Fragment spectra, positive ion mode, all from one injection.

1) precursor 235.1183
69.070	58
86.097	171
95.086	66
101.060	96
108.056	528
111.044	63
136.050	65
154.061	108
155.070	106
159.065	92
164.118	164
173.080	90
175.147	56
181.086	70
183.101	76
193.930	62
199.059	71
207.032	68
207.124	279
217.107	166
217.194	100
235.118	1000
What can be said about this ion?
Best ion formula, uncertain: C11H15N4O2+. Elutes at 202 s.
Assigned peaks: 69.070 C5H9+ loss of C6H6N4O2; 86.097 C5H12N+ loss of C6H3N3O2; 95.086 C7H11+ loss of C4H4N4O2; 101.060 C5H9O2+ loss of C6H6N4; 108.056 C5H6N3+ loss of C6H9NO2; 111.044 C6H7O2+ loss of C5H8N4; 136.050 C6H6N3O+ loss of C5H9NO; 154.061 C6H8N3O2+ loss of C5H7N; 164.118 C9H14N3+ loss of C2HNO2; 181.086 C8H11N3O2+•; 183.101 C8H13N3O2+•; 207.124 C10H15N4O+ loss of CO; 235.118 C11H15N4O2+ (precursor)

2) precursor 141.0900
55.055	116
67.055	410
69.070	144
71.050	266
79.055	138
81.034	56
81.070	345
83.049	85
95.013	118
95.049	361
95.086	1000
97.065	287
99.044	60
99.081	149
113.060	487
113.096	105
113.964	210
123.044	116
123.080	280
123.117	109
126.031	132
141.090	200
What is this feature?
Ion C8H13O2+, likely [M+H]+ of C8H12O2; structure open. Elutes at 203 s.
Assigned peaks: 55.055 C4H7+ loss of C4H6O2; 67.055 C5H7+ loss of C3H6O2; 69.070 C5H9+ loss of C3H4O2; 71.050 C4H7O+ loss of C4H6O; 79.055 C6H7+ loss of C2H6O2; 81.034 C5H5O+ loss of C3H8O; 81.070 C6H9+ loss of C2H4O2; 83.049 C5H7O+ loss of C3H6O; 95.049 C6H7O+ loss of C2H6O; 95.086 C7H11+ loss of CH2O2; 97.065 C6H9O+ loss of C2H4O; 99.044 C5H7O2+ loss of C3H6; 99.081 C6H11O+ loss of C2H2O; 113.060 C6H9O2+ loss of C2H4; 113.096 C7H13O+ loss of CO; 123.080 C8H11O+ loss of H2O; 141.090 C8H13O2+ (precursor)

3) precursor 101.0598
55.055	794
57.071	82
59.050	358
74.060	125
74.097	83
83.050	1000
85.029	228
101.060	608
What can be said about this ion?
The ion is C5H9O2+. May be an in-source fragment. Elutes at 209 s.
Assigned peaks: 55.055 C4H7+ loss of CH2O2; 57.071 C4H9+ loss of CO2; 59.050 C3H7O+ loss of C2H2O; 83.050 C5H7O+ loss of H2O; 85.029 C4H5O2+ loss of CH4; 101.060 C5H9O2+ (precursor)

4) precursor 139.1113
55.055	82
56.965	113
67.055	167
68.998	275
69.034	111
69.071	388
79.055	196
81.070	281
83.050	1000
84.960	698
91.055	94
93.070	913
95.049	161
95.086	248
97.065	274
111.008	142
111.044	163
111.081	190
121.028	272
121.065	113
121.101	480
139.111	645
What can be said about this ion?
The ion is C9H15O+. Elutes at 210 s.
Chance of each structure for C9H14O [M+H]+: Trans,cis-2,6-Nonadienal, CCC=CCCC=CC=O: 14%; 7-methyloct-6-en-1-yn-3-ol, C#CC(O)CCC=C(C)C: 5%; CC(C)C1C=CC(=O)CC1: 5%; other: 76%
Assigned peaks: 55.055 C4H7+ loss of C5H8O; 67.055 C5H7+ loss of C4H8O; 69.034 C4H5O+ loss of C5H10; 69.071 C5H9+ loss of C4H6O; 79.055 C6H7+ loss of C3H8O; 81.070 C6H9+ loss of C3H6O; 83.050 C5H7O+ loss of C4H8; 91.055 C7H7+ loss of C2H8O; 93.070 C7H9+ loss of C2H6O; 95.049 C6H7O+ loss of C3H8; 95.086 C7H11+ loss of C2H4O; 97.065 C6H9O+ loss of C3H6; 111.081 C7H11O+ loss of C2H4; 121.101 C9H13+ loss of H2O; 139.111 C9H15O+ (precursor)

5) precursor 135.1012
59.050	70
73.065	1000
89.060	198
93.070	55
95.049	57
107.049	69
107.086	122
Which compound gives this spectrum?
The ion is C6H15O3+. Class: Organooxygen compounds. Elutes at 214 s.
Assigned peaks: 59.050 C3H7O+ loss of C3H8O2; 73.065 C4H9O+ loss of C2H6O2; 89.060 C4H9O2+ loss of C2H6O

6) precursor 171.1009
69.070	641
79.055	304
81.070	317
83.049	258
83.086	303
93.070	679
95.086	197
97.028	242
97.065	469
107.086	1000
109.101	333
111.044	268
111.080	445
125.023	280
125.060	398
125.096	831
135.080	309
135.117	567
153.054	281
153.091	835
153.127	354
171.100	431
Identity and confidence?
The ion is C9H15O3+. Elutes at 218 s.
Assigned peaks: 69.070 C5H9+ loss of C4H6O3; 79.055 C6H7+ loss of C3H8O3; 81.070 C6H9+ loss of C3H6O3; 83.049 C5H7O+ loss of C4H8O2; 83.086 C6H11+ loss of C3H4O3; 93.070 C7H9+ loss of C2H6O3; 95.086 C7H11+ loss of C2H4O3; 97.028 C5H5O2+ loss of C4H10O; 97.065 C6H9O+ loss of C3H6O2; 107.086 C8H11+ loss of CH2O2 + H2O; 109.101 C8H13+ loss of CH2O3; 111.044 C6H7O2+ loss of C3H8O; 111.080 C7H11O+ loss of C2H4O2; 125.060 C7H9O2+ loss of C2H6O; 125.096 C8H13O+ loss of CH2O2; 135.080 C9H11O+ loss of 2 H2O; 153.091 C9H13O2+ loss of H2O; 171.100 C9H15O3+ (precursor)

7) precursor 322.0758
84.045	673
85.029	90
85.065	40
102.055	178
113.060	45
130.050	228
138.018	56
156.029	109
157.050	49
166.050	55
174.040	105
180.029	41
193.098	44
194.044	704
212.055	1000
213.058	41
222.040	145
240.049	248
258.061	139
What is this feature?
Ion C11H16NO10+, likely [M+H]+ of C11H15NO10; structure open. Class: Carboxylic acids and derivatives. Elutes at 218 s.
Chance of each structure for C11H15NO10 [M+H]+: O=C(O)CCC(NC(=O)CC(O)(CC(=O)O)C(=O)O)C(=O)O: 30%; O=C(O)CCC(NC(=O)C(O)(CC(=O)O)CC(=O)O)C(=O)O: 23%; NC(CCC(=O)O)C(=O)OC(CC(=O)O)(CC(=O)O)C(=O)O: 5%; other: 42%
Assigned peaks: 84.045 C4H6NO+; 85.029 C4H5O2+; 85.065 C5H9O+; 102.055 C4H8NO2+; 113.060 C6H9O2+; 130.050 C5H8NO3+ loss of C6H8O7; 138.018 C6H4NO3+ loss of C5H12O7; 156.029 C6H6NO4+ loss of C5H10O6; 157.050 C7H9O4+ loss of C4H7NO6; 166.050 C8H8NO3+ loss of C3H8O7; 174.040 C6H8NO5+ loss of C5H8O5; 180.029 C8H6NO4+ loss of C3H10O6; 194.044 C9H8NO4+ loss of C2H8O6; 212.055 C9H10NO5+ loss of C2H6O5; 222.040 C10H8NO5+ loss of CH8O5; 240.049 C10H10NO6+ loss of CH6O4; 258.061 C10H12NO7+ loss of CH2O2 + H2O

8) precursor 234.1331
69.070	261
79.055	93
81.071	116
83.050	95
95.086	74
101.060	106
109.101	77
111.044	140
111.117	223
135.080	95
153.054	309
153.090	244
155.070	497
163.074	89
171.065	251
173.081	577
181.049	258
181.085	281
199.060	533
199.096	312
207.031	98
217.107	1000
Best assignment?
Ion C10H20NO5+, likely [M+NH4]+ of C10H16O5; structure open. Elutes at 219 s.
Assigned peaks: 69.070 C5H9+ loss of C5H11NO5; 79.055 C6H7+ loss of C4H13NO5; 81.071 C6H9+ loss of C4H11NO5; 83.050 C5H7O+ loss of C5H13NO4; 95.086 C7H11+ loss of C3H9NO5; 101.060 C5H9O2+ loss of C5H11NO3; 109.101 C8H13+ loss of C2H7NO5; 111.044 C6H7O2+ loss of C4H13NO3; 111.117 C8H15+ loss of C2H5NO5; 135.080 C9H11O+ loss of CH9NO4; 153.054 C8H9O3+ loss of C2H11NO2; 153.090 C9H13O2+ loss of CH7NO3; 155.070 C8H11O3+ loss of C2H9NO2; 163.074 C10H11O2+ loss of H9NO3; 171.065 C8H11O4+ loss of C2H9NO; 173.081 C8H13O4+ loss of C2H7NO; 181.085 C10H13O3+ loss of 2 H2O + NH3; 199.096 C10H15O4+ loss of H2O + NH3; 217.107 C10H17O5+ loss of NH3

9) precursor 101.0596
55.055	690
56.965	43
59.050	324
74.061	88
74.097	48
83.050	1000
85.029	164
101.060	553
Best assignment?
Ion C5H9O2+, likely [M+H]+ of C5H8O2; structure open. Elutes at 219 s.
Chance of each structure for C5H8O2 [M+H]+: Acetylacetone, CC(=O)CC(C)=O: 35%; 4-Oxopentanal, CC(=O)CCC=O: 10%; Glutaraldehyde, O=CCCCC=O: 9%; other: 46%
Assigned peaks: 55.055 C4H7+ loss of CH2O2; 59.050 C3H7O+ loss of C2H2O; 83.050 C5H7O+ loss of H2O; 85.029 C4H5O2+ loss of CH4; 101.060 C5H9O2+ (precursor)

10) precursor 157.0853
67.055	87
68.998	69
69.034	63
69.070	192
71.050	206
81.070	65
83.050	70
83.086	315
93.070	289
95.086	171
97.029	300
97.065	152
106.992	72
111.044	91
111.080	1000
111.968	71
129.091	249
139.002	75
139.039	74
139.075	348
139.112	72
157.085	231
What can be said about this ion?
Ion C8H13O3+, likely [M+H]+ of C8H12O3; structure open. Elutes at 220 s.
Assigned peaks: 67.055 C5H7+ loss of C3H6O3; 68.998 C3HO2+ loss of C5H12O; 69.034 C4H5O+ loss of C4H8O2; 69.070 C5H9+ loss of C3H4O3; 71.050 C4H7O+ loss of C4H6O2; 81.070 C6H9+ loss of C2H4O3; 83.050 C5H7O+ loss of C3H6O2; 83.086 C6H11+ loss of C2H2O3; 93.070 C7H9+ loss of CH2O2 + H2O; 95.086 C7H11+ loss of CH2O3; 97.029 C5H5O2+ loss of C3H8O; 97.065 C6H9O+ loss of C2H4O2; 111.044 C6H7O2+ loss of C2H6O; 111.080 C7H11O+ loss of CH2O2; 129.091 C7H13O2+ loss of CO; 139.075 C8H11O2+ loss of H2O; 157.085 C8H13O3+ (precursor)

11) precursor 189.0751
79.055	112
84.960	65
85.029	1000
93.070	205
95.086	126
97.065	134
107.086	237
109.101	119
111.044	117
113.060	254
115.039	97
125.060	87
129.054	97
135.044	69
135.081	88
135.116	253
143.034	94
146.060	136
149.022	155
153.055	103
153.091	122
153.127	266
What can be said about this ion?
Ion C8H13O5+, likely [M+H]+ of C8H12O5; structure open. Elutes at 223 s.
Assigned peaks: 79.055 C6H7+ loss of C2H6O5; 85.029 C4H5O2+ loss of C4H8O3; 93.070 C7H9+ loss of CH4O5; 97.065 C6H9O+ loss of C2H4O4; 111.044 C6H7O2+ loss of C2H6O3; 113.060 C6H9O2+ loss of C2H4O3; 115.039 C5H7O3+ loss of C3H6O2; 125.060 C7H9O2+ loss of CH2O2 + H2O; 129.054 C6H9O3+ loss of C2H4O2; 135.044 C8H7O2+ loss of 3 H2O; 143.034 C6H7O4+ loss of C2H6O; 153.055 C8H9O3+ loss of 2 H2O

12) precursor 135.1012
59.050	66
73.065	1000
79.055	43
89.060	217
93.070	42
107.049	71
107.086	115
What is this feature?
The ion is C6H15O3+. Class: Organooxygen compounds. Elutes at 224 s.
Assigned peaks: 59.050 C3H7O+ loss of C3H8O2; 73.065 C4H9O+ loss of C2H6O2; 89.060 C4H9O2+ loss of C2H6O

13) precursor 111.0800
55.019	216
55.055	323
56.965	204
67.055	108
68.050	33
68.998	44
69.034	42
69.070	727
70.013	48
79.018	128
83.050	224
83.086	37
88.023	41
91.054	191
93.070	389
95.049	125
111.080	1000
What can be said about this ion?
The ion is C7H11O+. Elutes at 225 s.
Assigned peaks: 55.019 C3H3O+ loss of C4H8; 55.055 C4H7+ loss of C3H4O; 67.055 C5H7+ loss of C2H4O; 69.034 C4H5O+ loss of C3H6; 69.070 C5H9+ loss of C2H2O; 83.050 C5H7O+ loss of C2H4; 83.086 C6H11+ loss of CO; 93.070 C7H9+ loss of H2O; 95.049 C6H7O+ loss of CH4; 111.080 C7H11O+ (precursor)

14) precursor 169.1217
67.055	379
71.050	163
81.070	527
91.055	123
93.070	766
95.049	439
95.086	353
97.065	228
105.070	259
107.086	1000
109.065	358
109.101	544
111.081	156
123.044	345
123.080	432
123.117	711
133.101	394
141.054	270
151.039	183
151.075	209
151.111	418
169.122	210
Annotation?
The ion is C10H17O2+. Elutes at 225 s.
Assigned peaks: 67.055 C5H7+ loss of C5H10O2; 71.050 C4H7O+ loss of C6H10O; 81.070 C6H9+ loss of C4H8O2; 91.055 C7H7+ loss of C3H10O2; 93.070 C7H9+ loss of C3H8O2; 95.049 C6H7O+ loss of C4H10O; 95.086 C7H11+ loss of C3H6O2; 97.065 C6H9O+ loss of C4H8O; 105.070 C8H9+ loss of C2H8O2; 107.086 C8H11+ loss of C2H6O2; 109.065 C7H9O+ loss of C3H8O; 109.101 C8H13+ loss of C2H4O2; 111.081 C7H11O+ loss of C3H6O; 123.080 C8H11O+ loss of C2H6O; 123.117 C9H15+ loss of CH2O2; 133.101 C10H13+ loss of 2 H2O; 151.111 C10H15O+ loss of H2O; 169.122 C10H17O2+ (precursor)

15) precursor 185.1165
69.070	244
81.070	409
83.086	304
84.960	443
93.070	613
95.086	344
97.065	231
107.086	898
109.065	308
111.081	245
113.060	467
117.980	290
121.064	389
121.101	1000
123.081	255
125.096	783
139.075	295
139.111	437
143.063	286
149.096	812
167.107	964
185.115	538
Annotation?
Not annotated. Elutes at 226 s.

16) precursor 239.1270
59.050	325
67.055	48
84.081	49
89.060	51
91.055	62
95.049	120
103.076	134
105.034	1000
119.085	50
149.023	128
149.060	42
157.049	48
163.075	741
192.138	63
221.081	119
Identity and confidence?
Ion C13H19O4+, likely [M+H]+ of C13H18O4; structure open. Elutes at 227 s.
Chance of each structure for C13H18O4 [M+H]+: 2-[2-(2-methoxyethoxy)ethoxy]-1-phenylethanone, COCCOCCOCC(=O)c1ccccc1: 14%; 1-(2-hydroxypropoxy)propan-2-yl benzoate, CC(O)COCC(C)OC(=O)c1ccccc1: 9%; other: 77%
Assigned peaks: 59.050 C3H7O+ loss of C10H12O3; 67.055 C5H7+ loss of C8H12O4; 89.060 C4H9O2+ loss of C9H10O2; 91.055 C7H7+ loss of C6H12O4; 95.049 C6H7O+ loss of C7H12O3; 103.076 C5H11O2+ loss of C8H8O2; 105.034 C7H5O+ loss of C6H14O3; 119.085 C9H11+ loss of C4H8O4; 149.060 C9H9O2+ loss of C4H10O2; 157.049 C7H9O4+ loss of C6H10; 163.075 C10H11O2+ loss of C3H8O2

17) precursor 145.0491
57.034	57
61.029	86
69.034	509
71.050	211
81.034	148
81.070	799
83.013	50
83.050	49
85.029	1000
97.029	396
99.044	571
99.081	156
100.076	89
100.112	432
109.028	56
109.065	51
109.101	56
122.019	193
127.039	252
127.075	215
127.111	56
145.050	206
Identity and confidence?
The ion is C6H9O4+. Elutes at 228 s.
Assigned peaks: 57.034 C3H5O+ loss of C3H4O3; 61.029 C2H5O2+ loss of C4H4O2; 69.034 C4H5O+ loss of C2H4O3; 71.050 C4H7O+ loss of C2H2O3; 81.034 C5H5O+ loss of CH2O2 + H2O; 83.013 C4H3O2+ loss of C2H6O2; 83.050 C5H7O+ loss of CH2O3; 85.029 C4H5O2+ loss of C2H4O2; 97.029 C5H5O2+ loss of CH4O2; 99.044 C5H7O2+ loss of CH2O2; 109.028 C6H5O2+ loss of 2 H2O; 127.039 C6H7O3+ loss of H2O; 145.050 C6H9O4+ (precursor)

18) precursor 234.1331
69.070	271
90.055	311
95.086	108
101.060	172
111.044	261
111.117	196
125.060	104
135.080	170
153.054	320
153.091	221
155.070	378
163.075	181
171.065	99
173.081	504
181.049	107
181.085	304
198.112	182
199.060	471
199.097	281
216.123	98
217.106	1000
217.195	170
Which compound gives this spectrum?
The ion is C10H20NO5+. Elutes at 229 s.
Assigned peaks: 69.070 C5H9+ loss of C5H11NO5; 95.086 C7H11+ loss of C3H9NO5; 101.060 C5H9O2+ loss of C5H11NO3; 111.044 C6H7O2+ loss of C4H13NO3; 111.117 C8H15+ loss of C2H5NO5; 125.060 C7H9O2+ loss of C3H11NO3; 135.080 C9H11O+ loss of CH9NO4; 153.054 C8H9O3+ loss of C2H11NO2; 153.091 C9H13O2+ loss of CH7NO3; 155.070 C8H11O3+ loss of C2H9NO2; 163.075 C10H11O2+ loss of H9NO3; 171.065 C8H11O4+ loss of C2H9NO; 173.081 C8H13O4+ loss of C2H7NO; 181.085 C10H13O3+ loss of 2 H2O + NH3; 198.112 C10H16NO3+ loss of 2 H2O; 199.097 C10H15O4+ loss of H2O + NH3; 216.123 C10H18NO4+ loss of H2O; 217.106 C10H17O5+ loss of NH3

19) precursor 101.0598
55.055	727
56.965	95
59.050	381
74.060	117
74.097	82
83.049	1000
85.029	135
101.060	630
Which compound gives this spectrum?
Ion C5H9O2+, likely [M+H]+ of C5H8O2; structure open. Elutes at 230 s.
Chance of each structure for C5H8O2 [M+H]+: Acetylacetone, CC(=O)CC(C)=O: 35%; 4-Oxopentanal, CC(=O)CCC=O: 10%; Glutaraldehyde, O=CCCCC=O: 9%; other: 46%
Assigned peaks: 55.055 C4H7+ loss of CH2O2; 59.050 C3H7O+ loss of C2H2O; 83.049 C5H7O+ loss of H2O; 85.029 C4H5O2+ loss of CH4; 101.060 C5H9O2+ (precursor)

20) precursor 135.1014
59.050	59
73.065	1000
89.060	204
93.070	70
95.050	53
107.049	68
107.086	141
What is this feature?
The ion is C6H15O3+. Class: Organooxygen compounds. Elutes at 234 s.
Assigned peaks: 59.050 C3H7O+ loss of C3H8O2; 73.065 C4H9O+ loss of C2H6O2; 89.060 C4H9O2+ loss of C2H6O

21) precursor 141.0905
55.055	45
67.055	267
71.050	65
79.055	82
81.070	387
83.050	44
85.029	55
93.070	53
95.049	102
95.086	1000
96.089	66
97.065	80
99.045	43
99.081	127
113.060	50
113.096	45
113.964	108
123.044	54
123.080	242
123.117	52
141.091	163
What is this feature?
The ion is C8H13O2+. Elutes at 235 s.
Assigned peaks: 55.055 C4H7+ loss of C4H6O2; 67.055 C5H7+ loss of C3H6O2; 71.050 C4H7O+ loss of C4H6O; 79.055 C6H7+ loss of C2H6O2; 81.070 C6H9+ loss of C2H4O2; 83.050 C5H7O+ loss of C3H6O; 85.029 C4H5O2+ loss of C4H8; 93.070 C7H9+ loss of CH4O2; 95.049 C6H7O+ loss of C2H6O; 95.086 C7H11+ loss of CH2O2; 97.065 C6H9O+ loss of C2H4O; 99.045 C5H7O2+ loss of C3H6; 99.081 C6H11O+ loss of C2H2O; 113.060 C6H9O2+ loss of C2H4; 113.096 C7H13O+ loss of CO; 123.080 C8H11O+ loss of H2O; 141.091 C8H13O2+ (precursor)

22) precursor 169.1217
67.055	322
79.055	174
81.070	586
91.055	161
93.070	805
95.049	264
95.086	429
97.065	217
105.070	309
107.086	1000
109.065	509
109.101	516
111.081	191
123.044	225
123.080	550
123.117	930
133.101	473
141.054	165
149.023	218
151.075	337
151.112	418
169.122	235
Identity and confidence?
The ion is C10H17O2+. Elutes at 236 s.
Assigned peaks: 67.055 C5H7+ loss of C5H10O2; 79.055 C6H7+ loss of C4H10O2; 81.070 C6H9+ loss of C4H8O2; 91.055 C7H7+ loss of C3H10O2; 93.070 C7H9+ loss of C3H8O2; 95.049 C6H7O+ loss of C4H10O; 95.086 C7H11+ loss of C3H6O2; 97.065 C6H9O+ loss of C4H8O; 105.070 C8H9+ loss of C2H8O2; 107.086 C8H11+ loss of C2H6O2; 109.065 C7H9O+ loss of C3H8O; 109.101 C8H13+ loss of C2H4O2; 111.081 C7H11O+ loss of C3H6O; 123.080 C8H11O+ loss of C2H6O; 123.117 C9H15+ loss of CH2O2; 133.101 C10H13+ loss of 2 H2O; 151.112 C10H15O+ loss of H2O; 169.122 C10H17O2+ (precursor)

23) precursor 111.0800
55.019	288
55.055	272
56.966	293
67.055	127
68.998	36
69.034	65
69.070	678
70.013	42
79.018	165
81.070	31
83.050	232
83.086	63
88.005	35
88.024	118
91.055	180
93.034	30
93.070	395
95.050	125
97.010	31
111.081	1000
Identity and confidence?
The ion is C7H11O+. Elutes at 236 s.
Assigned peaks: 55.019 C3H3O+ loss of C4H8; 55.055 C4H7+ loss of C3H4O; 67.055 C5H7+ loss of C2H4O; 69.034 C4H5O+ loss of C3H6; 69.070 C5H9+ loss of C2H2O; 81.070 C6H9+ loss of CH2O; 83.050 C5H7O+ loss of C2H4; 83.086 C6H11+ loss of CO; 93.070 C7H9+ loss of H2O; 95.050 C6H7O+ loss of CH4; 111.081 C7H11O+ (precursor)

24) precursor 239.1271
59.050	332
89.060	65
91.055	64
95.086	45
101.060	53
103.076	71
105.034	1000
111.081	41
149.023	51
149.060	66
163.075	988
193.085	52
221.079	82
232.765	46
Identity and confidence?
Ion C13H19O4+, likely [M+H]+ of C13H18O4; structure open. Elutes at 238 s.
Chance of each structure for C13H18O4 [M+H]+: 2-[2-(2-methoxyethoxy)ethoxy]-1-phenylethanone, COCCOCCOCC(=O)c1ccccc1: 14%; 1-(2-hydroxypropoxy)propan-2-yl benzoate, CC(O)COCC(C)OC(=O)c1ccccc1: 9%; other: 77%
Assigned peaks: 59.050 C3H7O+ loss of C10H12O3; 89.060 C4H9O2+ loss of C9H10O2; 91.055 C7H7+ loss of C6H12O4; 95.086 C7H11+ loss of C6H8O4; 101.060 C5H9O2+ loss of C8H10O2; 103.076 C5H11O2+ loss of C8H8O2; 105.034 C7H5O+ loss of C6H14O3; 111.081 C7H11O+ loss of C6H8O3; 149.060 C9H9O2+ loss of C4H10O2; 163.075 C10H11O2+ loss of C3H8O2

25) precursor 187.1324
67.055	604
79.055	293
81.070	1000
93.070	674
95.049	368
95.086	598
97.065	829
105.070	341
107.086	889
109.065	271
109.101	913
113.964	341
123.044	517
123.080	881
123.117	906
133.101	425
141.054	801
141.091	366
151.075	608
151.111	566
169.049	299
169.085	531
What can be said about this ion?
Ion C10H19O3+, likely [M+H]+ of C10H18O3; structure open. Elutes at 238 s.
Assigned peaks: 67.055 C5H7+ loss of C5H12O3; 79.055 C6H7+ loss of C4H12O3; 81.070 C6H9+ loss of C4H10O3; 93.070 C7H9+ loss of C3H10O3; 95.049 C6H7O+ loss of C4H12O2; 95.086 C7H11+ loss of C3H8O3; 97.065 C6H9O+ loss of C4H10O2; 105.070 C8H9+ loss of C2H10O3; 107.086 C8H11+ loss of C2H8O3; 109.065 C7H9O+ loss of C3H10O2; 109.101 C8H13+ loss of C2H6O3; 123.080 C8H11O+ loss of C2H8O2; 123.117 C9H15+ loss of CH2O2 + H2O; 133.101 C10H13+ loss of 3 H2O; 141.091 C8H13O2+ loss of C2H6O; 151.111 C10H15O+ loss of 2 H2O

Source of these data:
The study covers: Bacteria, Fungi
MS platform: Q Exactive Plus
Material: building material coupon swab
Setting: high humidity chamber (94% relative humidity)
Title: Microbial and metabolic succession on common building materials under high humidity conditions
Keywords: metabolomics, built environment
Accession: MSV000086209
